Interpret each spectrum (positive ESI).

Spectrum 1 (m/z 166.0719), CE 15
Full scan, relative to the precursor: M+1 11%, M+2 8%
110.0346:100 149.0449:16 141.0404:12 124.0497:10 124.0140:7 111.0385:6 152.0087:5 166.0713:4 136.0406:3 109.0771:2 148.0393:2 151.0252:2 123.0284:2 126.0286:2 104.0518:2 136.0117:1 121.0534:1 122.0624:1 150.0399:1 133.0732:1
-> C6H8N5O+; most likely C6H7N5O as [M+H]+. No structure assigned. Class: Imidazopyrimidines. Estimated probability 0.98. Observed at 0.9 min.
Peaks: 110.0346: C4H4N3O+ (loss of C2H4N2) | 124.0497: C5H6N3O+ (loss of CH2N2) | 149.0449: C6H5N4O+ (loss of NH3) | 166.0713: C6H8N5O+ precursor
Ranked candidates for C6H7N5O [M+H]+: 1-Methylguanine, Cn1c(N)nc2nc[nH]c2c1=O: 0.07 | 2-(methylamino)-1,7-dihydropurin-6-one, CNc1nc2nc[nH]c2c(=O)[nH]1: 0.04 | O6-MeG, COc1nc(N)nc2nc[nH]c12: 0.03 | other: 0.86

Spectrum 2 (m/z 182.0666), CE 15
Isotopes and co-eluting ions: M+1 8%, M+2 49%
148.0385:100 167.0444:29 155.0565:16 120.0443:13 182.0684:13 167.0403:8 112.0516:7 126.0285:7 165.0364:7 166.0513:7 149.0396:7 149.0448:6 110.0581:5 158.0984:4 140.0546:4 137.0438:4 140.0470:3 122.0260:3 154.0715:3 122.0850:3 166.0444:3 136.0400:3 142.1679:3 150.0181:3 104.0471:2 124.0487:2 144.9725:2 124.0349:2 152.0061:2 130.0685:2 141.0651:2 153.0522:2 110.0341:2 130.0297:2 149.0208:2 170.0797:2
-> C6H8N5O2+; most likely C6H7N5O2 as [M+H]+. No structure assigned. Estimated probability 0.91. Observed at 1.5 min.
Peaks: 112.0516: C4H6N3O+ (loss of C2H2N2O) | 126.0285: C4H4N3O2+ (loss of C2H4N2) | 155.0565: C5H7N4O2+ (loss of HCN) | 182.0684: C6H8N5O2+ precursor

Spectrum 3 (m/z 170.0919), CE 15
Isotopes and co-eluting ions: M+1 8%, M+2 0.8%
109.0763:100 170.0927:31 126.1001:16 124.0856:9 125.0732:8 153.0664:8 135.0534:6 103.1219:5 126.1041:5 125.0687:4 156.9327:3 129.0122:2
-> C7H12N3O2+; most likely C7H11N3O2 as [M+H]+. No structure assigned. Class: Carboxylic acids and derivatives. Estimated probability 0.98. Observed at 0.6 min.
Peaks: 109.0763: C6H9N2+ (loss of CH3NO2) | 124.0856: C6H10N3+ (loss of CH2O2) | 126.1041: C6H12N3+ (loss of CO2) | 153.0664: C7H9N2O2+ (loss of NH3) | 170.0927: C7H12N3O2+ precursor
Ranked candidates for C7H11N3O2 [M+H]+: 1-Methyl-L-histidine, Cn1cnc(CC(N)C(=O)O)c1: 0.25 | 3-methylhistidine, Cn1cncc1CC(N)C(=O)O: 0.11 | other: 0.64

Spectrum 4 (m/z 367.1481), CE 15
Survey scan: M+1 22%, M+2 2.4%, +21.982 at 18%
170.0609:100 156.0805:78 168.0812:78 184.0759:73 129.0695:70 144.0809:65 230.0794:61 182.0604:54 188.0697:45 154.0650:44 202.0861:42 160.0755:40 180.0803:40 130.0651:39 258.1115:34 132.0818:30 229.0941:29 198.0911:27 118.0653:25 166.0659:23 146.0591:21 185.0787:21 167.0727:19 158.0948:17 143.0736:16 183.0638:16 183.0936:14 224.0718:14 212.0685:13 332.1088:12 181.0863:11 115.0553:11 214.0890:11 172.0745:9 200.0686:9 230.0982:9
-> Tentative: 1-beta-D-Glucopyranosyl-L-tryptophan (C17H22N2O7, [M+H]+), NC(Cc1cn(C2OC(CO)C(O)C(O)C2O)c2ccccc12)C(=O)O, or a close isomer. Observed at 0.9 min.
Peaks: 118.0653: C8H8N+ | 129.0695: C10H9+ | 130.0651: C9H8N+ | 132.0818: C9H10N+ | 144.0809: C10H10N+ | 146.0591: C9H8NO+ | 156.0805: C11H10N+ | 160.0755: C10H10NO+ | 166.0659: C12H8N+ | 168.0812: C12H10N+ (loss of C5H13NO7) | 170.0609: C11H8NO+ (loss of C6H15NO6) | 180.0803: C13H10N+ (loss of C4H13NO7) | 182.0604: C12H8NO+ (loss of C5H15NO6) | 184.0759: C12H10NO+ (loss of C5H13NO6) | 188.0697: C11H10NO2+ (loss of C6H13NO5) | 198.0911: C13H12NO+ (loss of C4H11NO6) | 202.0861: C12H12NO2+ (loss of C5H11NO5) | 258.1115: C15H16NO3+ (loss of C2H7NO4)

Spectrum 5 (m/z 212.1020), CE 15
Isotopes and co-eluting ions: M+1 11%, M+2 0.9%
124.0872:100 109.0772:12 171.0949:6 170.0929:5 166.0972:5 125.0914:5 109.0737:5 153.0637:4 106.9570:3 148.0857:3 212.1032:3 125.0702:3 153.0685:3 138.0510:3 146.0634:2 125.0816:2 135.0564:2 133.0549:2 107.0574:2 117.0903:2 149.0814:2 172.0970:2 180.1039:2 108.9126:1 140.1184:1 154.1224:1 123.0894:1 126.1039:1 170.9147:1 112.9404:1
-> C9H14N3O3+; most likely C9H13N3O3 as [M+H]+. No structure assigned. Class: Carboxylic acids and derivatives. Estimated probability 0.95. Observed at 0.8 min.
Peaks: 109.0772: C6H9N2+ (loss of C3H5NO3) | 124.0872: C6H10N3+ (loss of C3H4O3) | 166.0972: C8H12N3O+ (loss of CH2O2) | 170.0929: C7H12N3O2+ (loss of C2H2O) | 212.1032: C9H14N3O3+ precursor

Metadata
Acquired on: Waters SYNAPT G2-S
